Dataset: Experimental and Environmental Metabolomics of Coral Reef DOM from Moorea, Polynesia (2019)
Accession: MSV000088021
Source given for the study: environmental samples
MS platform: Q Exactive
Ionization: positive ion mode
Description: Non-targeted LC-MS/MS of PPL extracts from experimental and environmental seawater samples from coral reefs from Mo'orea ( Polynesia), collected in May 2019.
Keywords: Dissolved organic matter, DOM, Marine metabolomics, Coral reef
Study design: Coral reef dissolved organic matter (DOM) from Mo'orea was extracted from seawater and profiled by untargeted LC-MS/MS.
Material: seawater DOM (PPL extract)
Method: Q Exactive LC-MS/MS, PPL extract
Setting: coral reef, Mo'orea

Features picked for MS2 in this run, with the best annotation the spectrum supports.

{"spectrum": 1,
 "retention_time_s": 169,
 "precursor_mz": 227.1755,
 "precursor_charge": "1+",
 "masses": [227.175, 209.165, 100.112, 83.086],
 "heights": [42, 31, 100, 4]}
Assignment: The ion is C12H23N2O2+. Confidence 1.00.
Peak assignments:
  m/z 227.175 precursor
  m/z 209.165 C12H21N2O+
  m/z 100.112 C6H14N+
  m/z 83.086 C6H11+

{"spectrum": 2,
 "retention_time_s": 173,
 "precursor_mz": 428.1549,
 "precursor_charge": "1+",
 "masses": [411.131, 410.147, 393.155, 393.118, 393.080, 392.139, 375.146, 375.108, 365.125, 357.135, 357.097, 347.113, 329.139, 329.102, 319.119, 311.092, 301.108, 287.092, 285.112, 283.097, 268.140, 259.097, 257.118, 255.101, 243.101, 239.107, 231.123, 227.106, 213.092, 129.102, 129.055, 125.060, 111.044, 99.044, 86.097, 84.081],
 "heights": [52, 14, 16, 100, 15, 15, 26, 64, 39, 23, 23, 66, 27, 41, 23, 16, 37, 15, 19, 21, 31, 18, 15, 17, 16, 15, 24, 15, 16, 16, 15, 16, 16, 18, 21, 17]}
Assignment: The ion is C19H26NO10+. Confidence 0.99.
Peak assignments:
  m/z 393.118 C19H21O9+
  m/z 375.108 C19H19O8+
  m/z 357.097 C19H17O7+
  m/z 347.113 C18H19O7+
  m/z 329.102 C18H17O6+
  m/z 311.092 C18H15O5+
  m/z 301.108 C17H17O5+
  m/z 287.092 C16H15O5+
  m/z 285.112 C17H17O4+
  m/z 283.097 C17H15O4+
  m/z 259.097 C15H15O4+
  m/z 257.118 C16H17O3+
  m/z 255.101 C16H15O3+
  m/z 243.101 C15H15O3+
  m/z 239.107 C16H15O2+
  m/z 231.123 C11H19O5+
  m/z 213.092 C14H13O2+
  m/z 129.055 C6H9O3+
  m/z 125.060 C7H9O2+
  m/z 111.044 C6H7O2+
  m/z 99.044 C5H7O2+

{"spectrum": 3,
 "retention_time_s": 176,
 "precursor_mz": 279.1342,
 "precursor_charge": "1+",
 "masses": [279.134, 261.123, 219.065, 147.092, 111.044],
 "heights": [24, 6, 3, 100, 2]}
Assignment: The ion is C14H19N2O4+. Confidence 0.99.
Peak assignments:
  m/z 279.134 precursor
  m/z 261.123 C14H17N2O3+
  m/z 147.092 C9H11N2+

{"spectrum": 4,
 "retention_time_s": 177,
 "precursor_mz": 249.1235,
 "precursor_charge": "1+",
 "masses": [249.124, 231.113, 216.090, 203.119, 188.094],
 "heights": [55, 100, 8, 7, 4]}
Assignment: The ion is C13H17N2O3+. Confidence 1.00.
Peak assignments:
  m/z 249.124 precursor
  m/z 231.113 C13H15N2O2+
  m/z 203.119 C12H15N2O+

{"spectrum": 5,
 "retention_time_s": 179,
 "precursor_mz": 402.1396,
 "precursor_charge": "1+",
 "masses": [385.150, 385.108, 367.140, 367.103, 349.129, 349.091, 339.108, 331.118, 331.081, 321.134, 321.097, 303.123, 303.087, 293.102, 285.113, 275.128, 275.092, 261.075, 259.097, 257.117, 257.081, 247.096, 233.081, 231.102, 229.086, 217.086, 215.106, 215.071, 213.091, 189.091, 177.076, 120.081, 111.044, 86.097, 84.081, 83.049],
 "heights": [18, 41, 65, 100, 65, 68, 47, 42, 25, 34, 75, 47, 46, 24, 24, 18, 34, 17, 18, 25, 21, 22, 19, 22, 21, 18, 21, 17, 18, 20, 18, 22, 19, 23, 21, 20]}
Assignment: The ion is C17H24NO10+. Confidence 0.99.
Peak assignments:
  m/z 367.103 C17H19O9+
  m/z 349.091 C17H17O8+
  m/z 339.108 C16H19O8+
  m/z 331.081 C17H15O7+
  m/z 321.097 C16H17O7+
  m/z 303.087 C16H15O6+
  m/z 293.102 C15H17O6+
  m/z 275.128 C16H19O4+
  m/z 275.092 C15H15O5+
  m/z 261.075 C14H13O5+
  m/z 259.097 C15H15O4+
  m/z 257.117 C16H17O3+
  m/z 257.081 C15H13O4+
  m/z 247.096 C14H15O4+
  m/z 233.081 C13H13O4+
  m/z 231.102 C14H15O3+
  m/z 229.086 C14H13O3+
  m/z 217.086 C13H13O3+
  m/z 215.106 C14H15O2+
  m/z 215.071 C13H11O3+
  m/z 213.091 C14H13O2+
  m/z 189.091 C12H13O2+
  m/z 177.076 C7H13O5+
  m/z 111.044 C6H7O2+
  m/z 83.049 C5H7O+

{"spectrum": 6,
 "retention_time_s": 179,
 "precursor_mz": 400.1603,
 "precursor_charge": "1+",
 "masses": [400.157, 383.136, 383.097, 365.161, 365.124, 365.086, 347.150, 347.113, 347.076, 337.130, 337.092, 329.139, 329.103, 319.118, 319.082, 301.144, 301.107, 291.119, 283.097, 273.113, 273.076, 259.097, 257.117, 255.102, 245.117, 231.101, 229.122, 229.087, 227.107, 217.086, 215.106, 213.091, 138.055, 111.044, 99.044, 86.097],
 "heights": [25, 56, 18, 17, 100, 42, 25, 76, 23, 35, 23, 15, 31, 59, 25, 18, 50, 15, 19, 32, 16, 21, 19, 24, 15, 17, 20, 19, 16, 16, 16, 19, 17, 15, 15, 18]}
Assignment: Likely formula C18H22O9 ([M+NH4]+, ion C18H26NO9+). Confidence 0.99.
Peak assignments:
  m/z 400.157 precursor
  m/z 365.124 C18H21O8+
  m/z 347.113 C18H19O7+
  m/z 337.092 C16H17O8+
  m/z 329.103 C18H17O6+
  m/z 319.118 C17H19O6+
  m/z 319.082 C16H15O7+
  m/z 301.107 C17H17O5+
  m/z 283.097 C17H15O4+
  m/z 273.113 C16H17O4+
  m/z 273.076 C15H13O5+
  m/z 259.097 C15H15O4+
  m/z 257.117 C16H17O3+
  m/z 255.102 C16H15O3+
  m/z 245.117 C15H17O3+
  m/z 231.101 C14H15O3+
  m/z 229.122 C15H17O2+
  m/z 227.107 C15H15O2+
  m/z 217.086 C13H13O3+
  m/z 215.106 C14H15O2+
  m/z 213.091 C14H13O2+
  m/z 111.044 C6H7O2+
  m/z 99.044 C5H7O2+

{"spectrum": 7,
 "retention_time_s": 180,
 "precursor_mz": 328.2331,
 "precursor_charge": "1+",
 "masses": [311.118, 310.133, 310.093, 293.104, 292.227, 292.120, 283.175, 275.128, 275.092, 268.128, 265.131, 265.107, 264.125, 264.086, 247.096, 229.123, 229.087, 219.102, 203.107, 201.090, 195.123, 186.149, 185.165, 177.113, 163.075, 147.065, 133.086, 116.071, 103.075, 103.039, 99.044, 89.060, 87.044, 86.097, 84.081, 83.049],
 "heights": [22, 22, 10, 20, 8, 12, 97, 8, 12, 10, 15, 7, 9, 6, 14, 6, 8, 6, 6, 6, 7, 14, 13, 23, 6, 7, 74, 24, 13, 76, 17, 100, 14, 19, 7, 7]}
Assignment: The ion is C14H34NO7+. Class: Organooxygen compounds. Confidence 0.95.
Peak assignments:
  m/z 283.175 C12H27O7+
  m/z 195.123 C8H19O5+
  m/z 177.113 C8H17O4+
  m/z 163.075 C10H11O2+
  m/z 147.065 C6H11O4+
  m/z 133.086 C6H13O3+
  m/z 103.075 C5H11O2+
  m/z 103.039 C4H7O3+
  m/z 99.044 C5H7O2+
  m/z 89.060 C4H9O2+
  m/z 87.044 C4H7O2+
  m/z 83.049 C5H7O+

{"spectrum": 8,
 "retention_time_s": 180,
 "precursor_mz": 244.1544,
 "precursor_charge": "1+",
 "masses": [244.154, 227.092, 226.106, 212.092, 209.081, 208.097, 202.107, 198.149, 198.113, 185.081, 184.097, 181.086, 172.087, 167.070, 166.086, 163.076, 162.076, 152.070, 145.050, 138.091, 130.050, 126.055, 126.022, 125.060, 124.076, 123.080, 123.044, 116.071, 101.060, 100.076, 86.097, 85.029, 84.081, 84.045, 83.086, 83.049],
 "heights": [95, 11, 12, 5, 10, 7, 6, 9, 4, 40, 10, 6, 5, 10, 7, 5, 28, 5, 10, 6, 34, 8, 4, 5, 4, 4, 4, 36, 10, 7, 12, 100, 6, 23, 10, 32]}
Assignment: The ion is C12H22NO4+. Class: Carboxylic acids and derivatives. Confidence 1.00.
Peak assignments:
  m/z 244.154 precursor
  m/z 202.107 C9H16NO4+
  m/z 198.149 C11H20NO2+
  m/z 198.113 C10H16NO3+
  m/z 185.081 C9H13O4+
  m/z 184.097 C9H14NO3+
  m/z 181.086 C10H13O3+
  m/z 167.070 C9H11O3+
  m/z 166.086 C9H12NO2+
  m/z 163.076 C10H11O2+
  m/z 162.076 C6H12NO4+
  m/z 145.050 C6H9O4+
  m/z 138.091 C8H12NO+
  m/z 130.050 C5H8NO3+
  m/z 126.055 C6H8NO2+
  m/z 125.060 C7H9O2+
  m/z 124.076 C7H10NO+
  m/z 123.080 C8H11O+
  m/z 123.044 C7H7O2+
  m/z 116.071 C5H10NO2+
  m/z 101.060 C5H9O2+
  m/z 100.076 C5H10NO+
  m/z 86.097 C5H12N+
  m/z 85.029 C4H5O2+
  m/z 84.081 C5H10N+
  m/z 84.045 C4H6NO+
  m/z 83.086 C6H11+
  m/z 83.049 C5H7O+

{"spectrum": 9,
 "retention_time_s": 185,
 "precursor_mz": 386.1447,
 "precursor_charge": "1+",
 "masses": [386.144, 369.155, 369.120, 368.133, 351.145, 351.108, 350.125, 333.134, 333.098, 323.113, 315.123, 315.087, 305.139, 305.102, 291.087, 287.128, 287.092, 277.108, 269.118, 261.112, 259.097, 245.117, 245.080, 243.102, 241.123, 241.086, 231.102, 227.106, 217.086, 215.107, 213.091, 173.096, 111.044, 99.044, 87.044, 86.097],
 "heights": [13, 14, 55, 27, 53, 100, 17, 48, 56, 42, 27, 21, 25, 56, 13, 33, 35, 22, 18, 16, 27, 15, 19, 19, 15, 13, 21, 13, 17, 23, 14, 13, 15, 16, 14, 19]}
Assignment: The ion is C17H24NO9+. Confidence 1.00.
Peak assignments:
  m/z 386.144 precursor
  m/z 351.108 C17H19O8+
  m/z 333.098 C17H17O7+
  m/z 323.113 C16H19O7+
  m/z 315.087 C17H15O6+
  m/z 305.102 C16H17O6+
  m/z 291.087 C15H15O6+
  m/z 287.092 C16H15O5+
  m/z 277.108 C15H17O5+
  m/z 261.112 C15H17O4+
  m/z 259.097 C15H15O4+
  m/z 245.117 C15H17O3+
  m/z 245.080 C14H13O4+
  m/z 243.102 C15H15O3+
  m/z 241.123 C16H17O2+
  m/z 241.086 C15H13O3+
  m/z 231.102 C14H15O3+
  m/z 227.106 C15H15O2+
  m/z 217.086 C13H13O3+
  m/z 215.107 C14H15O2+
  m/z 213.091 C14H13O2+
  m/z 173.096 C12H13O+
  m/z 111.044 C6H7O2+
  m/z 99.044 C5H7O2+
  m/z 87.044 C4H7O2+

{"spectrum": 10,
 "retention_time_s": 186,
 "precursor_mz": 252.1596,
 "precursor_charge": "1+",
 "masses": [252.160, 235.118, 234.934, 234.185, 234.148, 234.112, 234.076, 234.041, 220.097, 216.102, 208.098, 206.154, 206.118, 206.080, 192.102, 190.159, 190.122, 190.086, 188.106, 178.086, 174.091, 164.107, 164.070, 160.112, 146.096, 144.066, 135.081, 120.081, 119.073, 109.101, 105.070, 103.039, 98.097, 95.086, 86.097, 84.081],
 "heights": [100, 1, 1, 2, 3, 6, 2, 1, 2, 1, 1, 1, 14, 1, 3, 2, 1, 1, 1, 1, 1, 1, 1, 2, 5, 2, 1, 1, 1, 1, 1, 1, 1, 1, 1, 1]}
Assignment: Likely formula C14H21NO3 ([M+H]+, ion C14H22NO3+). Confidence 0.92.
Candidates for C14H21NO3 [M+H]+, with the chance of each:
  2-[(2-hydroxy-2-phenylethyl)amino]-4-methylpentanoic acid, CC(C)CC(NCC(O)c1ccccc1)C(=O)O 20%
  something else 80%
Peak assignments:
  m/z 252.160 precursor
  m/z 234.148 C14H20NO2+
  m/z 208.098 C11H14NO3+
  m/z 206.154 C13H20NO+
  m/z 206.118 C12H16NO2+
  m/z 192.102 C11H14NO2+
  m/z 190.159 C13H20N+
  m/z 190.122 C12H16NO+
  m/z 190.086 C11H12NO2+
  m/z 188.106 C12H14NO+
  m/z 178.086 C10H12NO2+
  m/z 174.091 C11H12NO+
  m/z 164.107 C10H14NO+
  m/z 164.070 C9H10NO2+
  m/z 160.112 C11H14N+
  m/z 146.096 C10H12N+
  m/z 144.066 C6H10NO3+
  m/z 135.081 C9H11O+
  m/z 120.081 C8H10N+
  m/z 109.101 C8H13+
  m/z 105.070 C8H9+
  m/z 103.039 C4H7O3+
  m/z 98.097 C6H12N+
  m/z 95.086 C7H11+
  m/z 86.097 C5H12N+
  m/z 84.081 C5H10N+

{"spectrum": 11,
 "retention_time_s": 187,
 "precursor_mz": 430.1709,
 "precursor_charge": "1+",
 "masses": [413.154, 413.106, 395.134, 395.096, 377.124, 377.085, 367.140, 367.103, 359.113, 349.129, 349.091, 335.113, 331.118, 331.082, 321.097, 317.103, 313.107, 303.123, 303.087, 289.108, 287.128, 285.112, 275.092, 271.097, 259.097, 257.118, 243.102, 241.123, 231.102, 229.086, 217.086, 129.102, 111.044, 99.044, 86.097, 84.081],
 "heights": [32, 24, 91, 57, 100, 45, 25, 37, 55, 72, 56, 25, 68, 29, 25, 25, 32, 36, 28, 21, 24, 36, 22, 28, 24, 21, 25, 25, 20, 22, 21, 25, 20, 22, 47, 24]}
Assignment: The ion is C19H28NO10+. Confidence 1.00.
Peak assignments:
  m/z 395.134 C19H23O9+
  m/z 377.124 C19H21O8+
  m/z 367.140 C18H23O8+
  m/z 367.103 C17H19O9+
  m/z 359.113 C19H19O7+
  m/z 349.129 C18H21O7+
  m/z 349.091 C17H17O8+
  m/z 335.113 C17H19O7+
  m/z 331.118 C18H19O6+
  m/z 331.082 C17H15O7+
  m/z 321.097 C16H17O7+
  m/z 317.103 C17H17O6+
  m/z 313.107 C18H17O5+
  m/z 303.123 C17H19O5+
  m/z 303.087 C16H15O6+
  m/z 289.108 C16H17O5+
  m/z 287.128 C17H19O4+
  m/z 285.112 C17H17O4+
  m/z 271.097 C16H15O4+
  m/z 257.118 C16H17O3+
  m/z 241.123 C16H17O2+
  m/z 231.102 C14H15O3+
  m/z 229.086 C14H13O3+
  m/z 217.086 C13H13O3+
  m/z 111.044 C6H7O2+
  m/z 99.044 C5H7O2+

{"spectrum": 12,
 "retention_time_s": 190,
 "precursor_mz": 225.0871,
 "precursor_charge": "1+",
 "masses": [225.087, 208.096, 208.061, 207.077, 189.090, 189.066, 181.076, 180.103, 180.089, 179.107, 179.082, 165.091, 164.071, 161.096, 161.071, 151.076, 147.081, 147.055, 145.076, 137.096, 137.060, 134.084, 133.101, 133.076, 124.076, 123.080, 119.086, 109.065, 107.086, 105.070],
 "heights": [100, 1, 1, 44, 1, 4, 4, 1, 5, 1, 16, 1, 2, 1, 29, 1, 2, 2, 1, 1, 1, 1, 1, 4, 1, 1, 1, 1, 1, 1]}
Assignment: Likely formula C10H12N2O4 ([M+H]+, ion C10H13N2O4+). Confidence 0.93.
Peak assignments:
  m/z 225.087 precursor
  m/z 207.077 C10H11N2O3+
  m/z 189.066 C10H9N2O2+
  m/z 180.089 C9H12N2O2+•
  m/z 179.082 C9H11N2O2+
  m/z 161.071 C9H9N2O+
  m/z 147.055 C8H7N2O+
  m/z 133.076 C8H9N2+

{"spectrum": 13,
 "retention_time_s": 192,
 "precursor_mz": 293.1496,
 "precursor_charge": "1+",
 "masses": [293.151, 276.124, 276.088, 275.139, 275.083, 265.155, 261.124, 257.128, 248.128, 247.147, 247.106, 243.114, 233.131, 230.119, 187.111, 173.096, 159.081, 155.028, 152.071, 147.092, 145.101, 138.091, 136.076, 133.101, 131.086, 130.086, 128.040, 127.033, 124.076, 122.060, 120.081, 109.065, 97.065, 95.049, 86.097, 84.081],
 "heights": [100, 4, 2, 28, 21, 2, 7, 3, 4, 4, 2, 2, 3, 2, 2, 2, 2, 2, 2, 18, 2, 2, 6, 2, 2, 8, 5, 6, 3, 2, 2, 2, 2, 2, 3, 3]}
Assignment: The ion is C15H21N2O4+. Confidence 0.99.
Peak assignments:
  m/z 293.151 precursor
  m/z 276.124 C15H18NO4+
  m/z 275.139 C15H19N2O3+
  m/z 265.155 C14H21N2O3+
  m/z 261.124 C14H17N2O3+
  m/z 248.128 C14H18NO3+
  m/z 243.114 C14H15N2O2+
  m/z 230.119 C14H16NO2+
  m/z 187.111 C13H15O+
  m/z 173.096 C12H13O+
  m/z 159.081 C11H11O+
  m/z 152.071 C8H10NO2+
  m/z 147.092 C9H11N2+
  m/z 145.101 C11H13+
  m/z 138.091 C8H12NO+
  m/z 136.076 C8H10NO+
  m/z 133.101 C10H13+
  m/z 131.086 C10H11+
  m/z 130.086 C6H12NO2+
  m/z 124.076 C7H10NO+
  m/z 122.060 C7H8NO+
  m/z 120.081 C8H10N+
  m/z 109.065 C7H9O+
  m/z 97.065 C6H9O+
  m/z 95.049 C6H7O+
  m/z 86.097 C5H12N+
  m/z 84.081 C5H10N+

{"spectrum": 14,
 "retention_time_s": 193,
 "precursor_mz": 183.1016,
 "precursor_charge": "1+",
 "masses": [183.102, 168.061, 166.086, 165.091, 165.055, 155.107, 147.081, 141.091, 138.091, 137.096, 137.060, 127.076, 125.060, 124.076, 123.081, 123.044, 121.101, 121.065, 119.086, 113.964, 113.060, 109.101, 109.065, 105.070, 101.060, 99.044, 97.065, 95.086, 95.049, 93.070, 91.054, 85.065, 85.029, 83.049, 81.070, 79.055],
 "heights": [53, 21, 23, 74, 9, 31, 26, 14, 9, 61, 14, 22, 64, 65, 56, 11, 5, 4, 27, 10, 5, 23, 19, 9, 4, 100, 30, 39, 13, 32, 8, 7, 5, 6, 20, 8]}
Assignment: The ion is C10H15O3+. Confidence 1.00.
Peak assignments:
  m/z 183.102 precursor
  m/z 165.091 C10H13O2+
  m/z 155.107 C9H15O2+
  m/z 147.081 C10H11O+
  m/z 141.091 C8H13O2+
  m/z 137.096 C9H13O+
  m/z 137.060 C8H9O2+
  m/z 127.076 C7H11O2+
  m/z 125.060 C7H9O2+
  m/z 123.081 C8H11O+
  m/z 123.044 C7H7O2+
  m/z 121.101 C9H13+
  m/z 121.065 C8H9O+
  m/z 119.086 C9H11+
  m/z 113.060 C6H9O2+
  m/z 109.101 C8H13+
  m/z 109.065 C7H9O+
  m/z 105.070 C8H9+
  m/z 101.060 C5H9O2+
  m/z 99.044 C5H7O2+
  m/z 97.065 C6H9O+
  m/z 95.086 C7H11+
  m/z 95.049 C6H7O+
  m/z 93.070 C7H9+
  m/z 91.054 C7H7+
  m/z 85.065 C5H9O+
  m/z 85.029 C4H5O2+
  m/z 83.049 C5H7O+
  m/z 81.070 C6H9+
  m/z 79.055 C6H7+

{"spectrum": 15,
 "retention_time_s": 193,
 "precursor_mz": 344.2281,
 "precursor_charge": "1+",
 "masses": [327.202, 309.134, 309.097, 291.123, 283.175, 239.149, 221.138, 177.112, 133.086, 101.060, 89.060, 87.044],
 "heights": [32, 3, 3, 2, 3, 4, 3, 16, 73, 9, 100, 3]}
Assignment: C14H30O8, seen as [M+NH4]+; assigned to heptaethylene glycol, OCCOCCOCCOCCOCCOCCOCCO. Class: Organooxygen compounds. Confidence 0.95.
Candidates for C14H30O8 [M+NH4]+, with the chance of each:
  heptaethylene glycol, OCCOCCOCCOCCOCCOCCOCCO 95%
  something else 5%
Peak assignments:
  m/z 327.202 C14H31O8+
  m/z 177.112 C8H17O4+ from *CCOCCOCCOCCO
  m/z 133.086 C6H13O3+ from *CCOCCOCCO
  m/z 101.060 C5H9O2+
  m/z 89.060 C4H9O2+ from *CCOCCO

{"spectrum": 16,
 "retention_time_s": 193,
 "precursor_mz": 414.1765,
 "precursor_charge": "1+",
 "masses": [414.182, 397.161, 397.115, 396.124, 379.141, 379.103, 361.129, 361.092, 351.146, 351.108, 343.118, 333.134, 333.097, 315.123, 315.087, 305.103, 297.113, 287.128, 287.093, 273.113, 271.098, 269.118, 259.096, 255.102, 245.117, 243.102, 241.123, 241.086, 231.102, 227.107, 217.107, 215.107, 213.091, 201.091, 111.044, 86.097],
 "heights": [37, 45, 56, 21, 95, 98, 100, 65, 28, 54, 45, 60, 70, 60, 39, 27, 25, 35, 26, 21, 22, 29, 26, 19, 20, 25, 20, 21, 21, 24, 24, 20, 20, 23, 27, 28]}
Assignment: The ion is C19H28NO9+. Confidence 1.00.
Peak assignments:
  m/z 361.129 C19H21O7+
  m/z 351.108 C17H19O8+
  m/z 343.118 C19H19O6+
  m/z 333.134 C18H21O6+
  m/z 333.097 C17H17O7+
  m/z 315.123 C18H19O5+
  m/z 315.087 C17H15O6+
  m/z 305.103 C16H17O6+
  m/z 297.113 C18H17O4+
  m/z 287.128 C17H19O4+
  m/z 287.093 C16H15O5+
  m/z 273.113 C16H17O4+
  m/z 269.118 C17H17O3+
  m/z 255.102 C16H15O3+
  m/z 245.117 C15H17O3+
  m/z 241.123 C16H17O2+
  m/z 231.102 C14H15O3+
  m/z 227.107 C15H15O2+
  m/z 217.107 C10H17O5+
  m/z 215.107 C14H15O2+
  m/z 213.091 C14H13O2+
  m/z 201.091 C13H13O2+
  m/z 111.044 C6H7O2+

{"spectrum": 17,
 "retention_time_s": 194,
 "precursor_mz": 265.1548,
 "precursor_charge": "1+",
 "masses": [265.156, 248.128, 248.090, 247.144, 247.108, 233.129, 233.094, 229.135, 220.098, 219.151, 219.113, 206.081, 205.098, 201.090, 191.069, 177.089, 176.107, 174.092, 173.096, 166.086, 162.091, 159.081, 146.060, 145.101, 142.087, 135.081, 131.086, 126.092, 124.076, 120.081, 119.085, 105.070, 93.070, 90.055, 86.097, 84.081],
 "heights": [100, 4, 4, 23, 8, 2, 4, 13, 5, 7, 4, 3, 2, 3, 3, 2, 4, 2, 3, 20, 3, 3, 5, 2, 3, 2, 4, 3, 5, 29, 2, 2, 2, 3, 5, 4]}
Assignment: The ion is C14H21N2O3+. Confidence 0.99.
Peak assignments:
  m/z 265.156 precursor
  m/z 248.128 C14H18NO3+
  m/z 247.144 C14H19N2O2+
  m/z 233.129 C13H17N2O2+
  m/z 220.098 C12H14NO3+
  m/z 219.113 C12H15N2O2+
  m/z 206.081 C11H12NO3+
  m/z 205.098 C11H13N2O2+
  m/z 176.107 C11H14NO+
  m/z 174.092 C11H12NO+
  m/z 173.096 C12H13O+
  m/z 166.086 C9H12NO2+
  m/z 162.091 C10H12NO+
  m/z 159.081 C11H11O+
  m/z 146.060 C9H8NO+
  m/z 145.101 C11H13+
  m/z 142.087 C7H12NO2+
  m/z 135.081 C9H11O+
  m/z 131.086 C10H11+
  m/z 126.092 C7H12NO+
  m/z 124.076 C7H10NO+
  m/z 120.081 C8H10N+
  m/z 119.085 C9H11+
  m/z 105.070 C8H9+
  m/z 93.070 C7H9+
  m/z 90.055 C3H8NO2+
  m/z 86.097 C5H12N+
  m/z 84.081 C5H10N+

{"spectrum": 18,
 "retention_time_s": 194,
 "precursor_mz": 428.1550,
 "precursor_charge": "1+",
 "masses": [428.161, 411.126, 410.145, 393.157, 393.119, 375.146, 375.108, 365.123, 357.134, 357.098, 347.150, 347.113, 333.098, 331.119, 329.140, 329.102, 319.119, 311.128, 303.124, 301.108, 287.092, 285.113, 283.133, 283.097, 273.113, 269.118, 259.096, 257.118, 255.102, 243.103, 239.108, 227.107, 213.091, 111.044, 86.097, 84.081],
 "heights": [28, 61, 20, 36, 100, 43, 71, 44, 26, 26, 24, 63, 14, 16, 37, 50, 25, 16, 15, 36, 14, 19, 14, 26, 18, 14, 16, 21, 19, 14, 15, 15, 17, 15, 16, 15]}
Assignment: The ion is C19H26NO10+. Confidence 0.99.
Peak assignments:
  m/z 410.145 C19H24NO9+
  m/z 393.119 C19H21O9+
  m/z 375.108 C19H19O8+
  m/z 365.123 C18H21O8+
  m/z 357.098 C19H17O7+
  m/z 347.113 C18H19O7+
  m/z 333.098 C17H17O7+
  m/z 329.102 C18H17O6+
  m/z 319.119 C17H19O6+
  m/z 303.124 C17H19O5+
  m/z 301.108 C17H17O5+
  m/z 287.092 C16H15O5+
  m/z 285.113 C17H17O4+
  m/z 283.133 C18H19O3+
  m/z 283.097 C17H15O4+
  m/z 273.113 C16H17O4+
  m/z 269.118 C17H17O3+
  m/z 259.096 C15H15O4+
  m/z 257.118 C16H17O3+
  m/z 255.102 C16H15O3+
  m/z 243.103 C15H15O3+
  m/z 227.107 C15H15O2+
  m/z 213.091 C14H13O2+
  m/z 111.044 C6H7O2+
